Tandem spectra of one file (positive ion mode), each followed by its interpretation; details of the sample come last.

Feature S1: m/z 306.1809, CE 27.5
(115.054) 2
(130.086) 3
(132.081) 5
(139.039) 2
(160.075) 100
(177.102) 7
Assigned ions: 177.102 C10H13N2O+, 160.075 C10H10NO+. C16H24N3O3+ fits the precursor and fragments; [M+H]+ of C16H23N3O3. Structure not assigned.

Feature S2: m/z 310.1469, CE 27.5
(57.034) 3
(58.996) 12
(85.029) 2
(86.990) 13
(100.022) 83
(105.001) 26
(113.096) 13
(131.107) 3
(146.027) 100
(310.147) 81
Peaks explained: 146.027 C5H8NO2S+, 113.096 C7H13O+, 105.001 C3H5O2S+, 100.022 C4H6NS+. C16H24NO3S+ fits the precursor and fragments; [M+H]+ of C16H23NO3S. Structure not assigned.

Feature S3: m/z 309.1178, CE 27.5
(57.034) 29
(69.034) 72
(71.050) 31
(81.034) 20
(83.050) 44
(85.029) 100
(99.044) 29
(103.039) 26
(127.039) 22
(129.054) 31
Assigned ions: 85.029 C4H5O2+, 83.050 C5H7O+, 69.034 C4H5O+. Composition C12H21O9+; not identified further. Confidence 0.98.

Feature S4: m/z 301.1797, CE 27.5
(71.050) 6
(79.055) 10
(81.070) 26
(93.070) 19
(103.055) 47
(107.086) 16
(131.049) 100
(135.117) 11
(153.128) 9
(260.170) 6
Assigned ions: 131.049 C9H7O+, 103.055 C8H7+. Composition C19H25O3+; not identified further. Confidence 0.99.

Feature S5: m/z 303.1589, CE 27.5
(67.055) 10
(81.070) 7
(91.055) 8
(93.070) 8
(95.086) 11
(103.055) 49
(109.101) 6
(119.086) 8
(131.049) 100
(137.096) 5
Composition C18H23O4+; not identified further. Confidence 0.99.

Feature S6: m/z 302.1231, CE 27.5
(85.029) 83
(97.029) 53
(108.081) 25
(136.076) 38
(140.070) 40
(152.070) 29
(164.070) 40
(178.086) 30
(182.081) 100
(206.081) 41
Fragment formulas: 206.081 C11H12NO3+, 182.081 C9H12NO3+, 164.070 C9H10NO2+, 140.070 C7H10NO2+, 97.029 C5H5O2+, 85.029 C4H5O2+. Likely formula C13H19NO7 ([M+H]+, ion C13H20NO7+). Confidence 0.97.
Structure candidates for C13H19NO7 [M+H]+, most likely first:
  CCC1=C(C)C(=O)N(C2OC(CO)C(O)C(O)C2O)C1=O, p=35%
  not listed, p=65%

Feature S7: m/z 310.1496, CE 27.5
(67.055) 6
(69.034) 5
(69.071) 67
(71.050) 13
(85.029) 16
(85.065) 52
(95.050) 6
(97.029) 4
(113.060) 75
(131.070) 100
Peaks explained: 131.070 C6H11O3+, 113.060 C6H9O2+, 69.071 C5H9+. Likely formula C12H20O8 ([M+NH4]+, ion C12H24NO8+). Confidence 0.95.

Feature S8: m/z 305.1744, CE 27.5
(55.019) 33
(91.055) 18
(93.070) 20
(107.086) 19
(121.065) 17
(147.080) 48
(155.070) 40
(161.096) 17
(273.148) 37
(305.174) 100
Fragments: 155.070 C8H11O3+, 147.080 C10H11O+. Composition C18H25O4+; not identified further. Confidence 0.98.

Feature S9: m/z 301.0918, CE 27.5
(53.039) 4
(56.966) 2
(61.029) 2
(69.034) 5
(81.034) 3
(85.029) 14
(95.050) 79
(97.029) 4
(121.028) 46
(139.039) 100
Fragment formulas: 139.039 C7H7O3+, 95.050 C6H7O+. Likely formula C13H16O8 ([M+H]+, ion C13H17O8+). Confidence 0.95.
Structure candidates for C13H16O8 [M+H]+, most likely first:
  Benzoic acid + 1O, O-Hex, O=C(O)c1ccc(OC2OC(CO)C(O)C(O)C2O)cc1, p=10%
  1-(4-Hydroxybenzoyl)glucose, O=C(OC1OC(CO)C(O)C(O)C1O)c1ccc(O)cc1, p=9%
  not listed, p=81%

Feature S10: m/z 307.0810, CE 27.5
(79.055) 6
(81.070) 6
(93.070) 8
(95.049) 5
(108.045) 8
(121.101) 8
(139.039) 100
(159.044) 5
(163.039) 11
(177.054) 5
Peaks explained: 177.054 C10H9O3+, 163.039 C9H7O3+, 139.039 C7H7O3+. Formula C15H14O7, ion [M+H]+. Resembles Epigallocatechin (Oc1cc(O)c2c(c1)OC(c1cc(O)c(O)c(O)c1)C(O)C2) but not peak for peak; possibly an isomer.

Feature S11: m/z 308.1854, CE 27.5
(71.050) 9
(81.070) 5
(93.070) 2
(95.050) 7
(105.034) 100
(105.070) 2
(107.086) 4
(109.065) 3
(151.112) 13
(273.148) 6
Fragments: 151.112 C10H15O+, 105.034 C7H5O+, 95.050 C6H7O+, 71.050 C4H7O+. Likely formula C17H22O4 ([M+NH4]+, ion C17H26NO4+). Confidence 0.99.
Structure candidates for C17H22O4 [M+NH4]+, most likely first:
  2-(3,4-dihydroxy-4-methylcyclohexyl)prop-2-enyl benzoate, C=C(COC(=O)c1ccccc1)C1CCC(C)(O)C(O)C1, p=19%
  CC(=CCCC1(C)OC1CO)COC(=O)c1ccccc1, p=17%
  not listed, p=64%

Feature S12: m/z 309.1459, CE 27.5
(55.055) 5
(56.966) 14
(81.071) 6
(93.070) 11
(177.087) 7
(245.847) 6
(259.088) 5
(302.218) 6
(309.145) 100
Not annotated.

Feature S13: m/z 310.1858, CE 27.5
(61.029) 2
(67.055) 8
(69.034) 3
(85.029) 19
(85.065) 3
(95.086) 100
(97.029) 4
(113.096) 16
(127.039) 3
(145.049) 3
Peaks explained: 113.096 C7H13O+, 95.086 C7H11+, 85.029 C4H5O2+, 67.055 C5H7+. Likely formula C13H24O7 ([M+NH4]+, ion C13H28NO7+). Confidence 0.99.

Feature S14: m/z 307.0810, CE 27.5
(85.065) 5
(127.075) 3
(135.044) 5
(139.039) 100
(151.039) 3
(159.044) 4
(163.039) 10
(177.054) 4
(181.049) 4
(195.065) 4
Main product ions: 163.039 C9H7O3+, 139.039 C7H7O3+, 135.044 C8H7O2+. [M+H]+ of C15H14O7. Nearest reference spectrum Epigallocatechin, C1c2c(O)cc(O)cc2OC(c2cc(O)c(O)c(O)c2)C1O; the fit is partial, so an isomer is as likely.

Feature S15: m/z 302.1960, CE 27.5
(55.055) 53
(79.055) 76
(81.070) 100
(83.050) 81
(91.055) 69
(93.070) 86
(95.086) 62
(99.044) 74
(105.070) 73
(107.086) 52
Peaks explained: 93.070 C7H9+, 83.050 C5H7O+, 81.070 C6H9+, 79.055 C6H7+. Likely formula C15H24O5 ([M+NH4]+, ion C15H28NO5+). Confidence 0.98.

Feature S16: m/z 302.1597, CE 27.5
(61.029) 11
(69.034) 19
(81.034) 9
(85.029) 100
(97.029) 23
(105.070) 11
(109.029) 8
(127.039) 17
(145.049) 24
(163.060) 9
Main product ions: 163.060 C6H11O5+, 145.049 C6H9O4+, 127.039 C6H7O3+, 105.070 C8H9+, 97.029 C5H5O2+, 85.029 C4H5O2+. Level 3: C14H20O6 | [M+NH4]+ | Phenylethyl 2-Glucoside or isomer | c1ccc(CCOC2OC(CO)C(O)C(O)C2O)cc1.

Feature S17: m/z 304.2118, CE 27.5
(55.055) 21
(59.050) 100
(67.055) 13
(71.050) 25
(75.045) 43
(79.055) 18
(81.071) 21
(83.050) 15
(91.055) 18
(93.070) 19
Assigned ions: 75.045 C3H7O2+, 59.050 C3H7O+. Likely formula C15H26O5 ([M+NH4]+, ion C15H30NO5+). Confidence 0.95.

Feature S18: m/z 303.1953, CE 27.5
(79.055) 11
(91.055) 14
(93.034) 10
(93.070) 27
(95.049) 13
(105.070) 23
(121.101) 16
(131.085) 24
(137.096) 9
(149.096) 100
Assigned ions: 149.096 C10H13O+, 131.085 C10H11+, 93.070 C7H9+. C19H26O3, [M+H]+: Allethrin or an isomer (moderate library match). C=CCC1=C(C)C(OC(=O)C2C(C=C(C)C)C2(C)C)CC1=O.

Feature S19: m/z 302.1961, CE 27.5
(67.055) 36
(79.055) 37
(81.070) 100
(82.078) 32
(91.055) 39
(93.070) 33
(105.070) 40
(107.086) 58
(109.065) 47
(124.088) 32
Main product ions: 109.065 C7H9O+, 107.086 C8H11+, 105.070 C8H9+, 91.055 C7H7+, 81.070 C6H9+, 79.055 C6H7+. Likely formula C15H24O5 ([M+NH4]+, ion C15H28NO5+). Confidence 0.95.

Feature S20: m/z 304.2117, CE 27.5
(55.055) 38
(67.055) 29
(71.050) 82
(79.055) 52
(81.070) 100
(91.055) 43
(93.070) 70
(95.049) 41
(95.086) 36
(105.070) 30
Fragment formulas: 95.049 C6H7O+, 93.070 C7H9+, 91.055 C7H7+, 81.070 C6H9+, 79.055 C6H7+, 71.050 C4H7O+. Likely formula C15H26O5 ([M+NH4]+, ion C15H30NO5+). Confidence 0.99.

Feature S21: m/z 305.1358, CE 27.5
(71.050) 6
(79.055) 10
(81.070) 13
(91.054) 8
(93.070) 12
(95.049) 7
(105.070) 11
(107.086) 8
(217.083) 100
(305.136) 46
Likely formula C15H22O5 ([M+Na]+, ion C15H22NaO5+). Confidence 0.95.

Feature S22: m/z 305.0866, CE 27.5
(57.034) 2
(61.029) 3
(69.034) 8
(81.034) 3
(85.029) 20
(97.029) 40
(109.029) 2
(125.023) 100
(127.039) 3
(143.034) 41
Fragment formulas: 143.034 C6H7O4+, 125.023 C6H5O3+, 97.029 C5H5O2+. Likely formula C12H16O9 ([M+H]+, ion C12H17O9+). Confidence 0.99.

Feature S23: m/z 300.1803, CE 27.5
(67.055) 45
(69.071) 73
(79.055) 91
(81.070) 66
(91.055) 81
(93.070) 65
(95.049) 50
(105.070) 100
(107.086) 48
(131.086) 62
Fragment formulas: 105.070 C8H9+, 79.055 C6H7+. Likely formula C15H22O5 ([M+NH4]+, ion C15H26NO5+). Confidence 1.00.
Structure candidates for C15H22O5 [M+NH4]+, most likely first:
  artemisinin, CC1CCC2C(C)C(=O)OC3OC4(C)CCC1C32OO4, p=20%
  CC1CCC2C3(COC4OC5(C)CCC1C42OO5)CO3, p=4%
  Mitibetaimol E, CC1(C)C=CC(=O)C2(C)OC2C(O)CC2(C)OC2C1O, p=4%
  not listed, p=72%

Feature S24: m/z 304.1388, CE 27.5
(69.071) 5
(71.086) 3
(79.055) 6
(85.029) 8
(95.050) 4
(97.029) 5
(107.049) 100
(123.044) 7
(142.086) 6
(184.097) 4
Peaks explained: 123.044 C7H7O2+, 107.049 C7H7O+, 97.029 C5H5O2+, 85.029 C4H5O2+, 79.055 C6H7+, 69.071 C5H9+. Composition C13H22NO7+; not identified further. Confidence 1.00.

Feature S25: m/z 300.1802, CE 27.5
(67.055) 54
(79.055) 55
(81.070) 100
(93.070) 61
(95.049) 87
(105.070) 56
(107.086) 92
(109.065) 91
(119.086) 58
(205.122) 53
Fragment formulas: 109.065 C7H9O+, 107.086 C8H11+, 81.070 C6H9+. Likely formula C15H22O5 ([M+NH4]+, ion C15H26NO5+). Confidence 0.98.

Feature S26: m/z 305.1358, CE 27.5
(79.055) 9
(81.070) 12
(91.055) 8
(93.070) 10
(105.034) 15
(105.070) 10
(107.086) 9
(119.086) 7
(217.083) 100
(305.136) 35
Peaks explained: 217.083 C11H14NaO3+, 105.034 C7H5O+, 81.070 C6H9+. Likely formula C15H22O5 ([M+Na]+, ion C15H22NaO5+). Confidence 0.95.

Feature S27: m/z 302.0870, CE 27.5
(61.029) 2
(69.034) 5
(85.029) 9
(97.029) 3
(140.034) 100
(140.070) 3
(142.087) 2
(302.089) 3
Fragment formulas: 140.034 C6H6NO3+, 85.029 C4H5O2+, 69.034 C4H5O+. Composition C12H16NO8+; not identified further. Confidence 1.00.

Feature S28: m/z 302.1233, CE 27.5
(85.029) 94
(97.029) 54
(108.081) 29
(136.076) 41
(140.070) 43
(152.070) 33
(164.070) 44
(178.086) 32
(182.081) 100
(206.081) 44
Fragments: 182.081 C9H12NO3+, 164.070 C9H10NO2+, 97.029 C5H5O2+, 85.029 C4H5O2+. Likely formula C13H19NO7 ([M+H]+, ion C13H20NO7+). Confidence 0.97.
Structure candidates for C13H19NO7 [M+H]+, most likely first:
  CCC1=C(C)C(=O)N(C2OC(CO)C(O)C(O)C2O)C1=O, p=35%
  not listed, p=65%

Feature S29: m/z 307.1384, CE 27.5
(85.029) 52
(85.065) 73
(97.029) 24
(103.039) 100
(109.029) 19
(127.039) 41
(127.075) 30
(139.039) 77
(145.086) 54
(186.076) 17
Peaks explained: 139.039 C7H7O3+, 103.039 C4H7O3+. Composition C13H23O8+; not identified further. Confidence 0.99.

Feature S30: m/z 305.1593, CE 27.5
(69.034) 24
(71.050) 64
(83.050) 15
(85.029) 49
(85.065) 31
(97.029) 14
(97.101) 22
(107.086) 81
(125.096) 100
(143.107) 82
Fragments: 143.107 C8H15O2+, 125.096 C8H13O+, 107.086 C8H11+, 71.050 C4H7O+. Composition C14H25O7+; not identified further. Confidence 1.00.

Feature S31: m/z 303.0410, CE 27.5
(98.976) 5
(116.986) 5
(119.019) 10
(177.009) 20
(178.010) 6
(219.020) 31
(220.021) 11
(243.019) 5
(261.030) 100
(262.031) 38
Not annotated.

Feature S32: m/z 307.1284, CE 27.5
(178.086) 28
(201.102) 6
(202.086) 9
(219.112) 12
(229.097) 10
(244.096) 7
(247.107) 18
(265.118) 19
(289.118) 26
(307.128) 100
Fragment formulas: 289.118 C15H17N2O4+, 229.097 C13H13N2O2+, 202.086 C12H12NO2+, 178.086 C10H12NO2+. Composition C15H19N2O5+; not identified further. Confidence 0.98.

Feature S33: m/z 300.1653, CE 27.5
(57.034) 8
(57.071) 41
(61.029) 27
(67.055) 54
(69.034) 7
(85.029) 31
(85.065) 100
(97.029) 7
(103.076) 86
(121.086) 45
Peaks explained: 121.086 C5H13O3+, 103.076 C5H11O2+, 85.065 C5H9O+, 85.029 C4H5O2+, 67.055 C5H7+, 57.071 C4H9+. Likely formula C11H22O8 ([M+NH4]+, ion C11H26NO8+). Confidence 0.99.

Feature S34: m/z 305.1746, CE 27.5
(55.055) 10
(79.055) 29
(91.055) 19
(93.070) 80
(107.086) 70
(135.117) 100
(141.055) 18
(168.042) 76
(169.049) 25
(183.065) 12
Peaks explained: 169.049 C8H9O4+, 135.117 C10H15+, 107.086 C8H11+, 93.070 C7H9+, 91.055 C7H7+, 79.055 C6H7+. Composition C18H25O4+; not identified further. Confidence 0.97.

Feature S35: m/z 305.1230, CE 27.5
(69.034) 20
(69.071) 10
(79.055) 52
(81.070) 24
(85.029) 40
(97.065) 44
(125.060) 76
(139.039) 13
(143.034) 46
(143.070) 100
Fragment formulas: 143.070 C7H11O3+, 143.034 C6H7O4+, 125.060 C7H9O2+, 97.065 C6H9O+, 85.029 C4H5O2+, 79.055 C6H7+. Likely formula C13H20O8 ([M+H]+, ion C13H21O8+). Confidence 0.96.

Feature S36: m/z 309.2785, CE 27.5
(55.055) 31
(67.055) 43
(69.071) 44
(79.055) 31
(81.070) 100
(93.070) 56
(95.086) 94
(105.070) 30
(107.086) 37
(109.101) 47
Main product ions: 95.086 C7H11+, 81.070 C6H9+. Composition C20H37O2+; not identified further. Confidence 1.00.

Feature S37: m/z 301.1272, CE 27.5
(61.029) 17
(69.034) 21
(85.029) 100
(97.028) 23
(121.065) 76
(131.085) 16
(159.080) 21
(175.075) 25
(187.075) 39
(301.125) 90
Losses: C6H12O6 (a hexose) to 121.065. Level 3: C14H20O7 | [M+H]+ | Salidroside or isomer | OCC1OC(OCCc2ccc(O)cc2)C(O)C(O)C1O.

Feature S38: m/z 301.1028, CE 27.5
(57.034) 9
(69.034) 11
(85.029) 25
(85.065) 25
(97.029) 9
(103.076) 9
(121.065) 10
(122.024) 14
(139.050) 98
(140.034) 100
Likely formula C12H16N2O7 ([M+H]+, ion C12H17N2O7+). Confidence 0.96.

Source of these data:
Organism listed for the study: Illicium henryi
Mass spectrometer: Q Exactive
Title: Reference metabolome of Illicium henryi, several tissues, redundant spectra removed
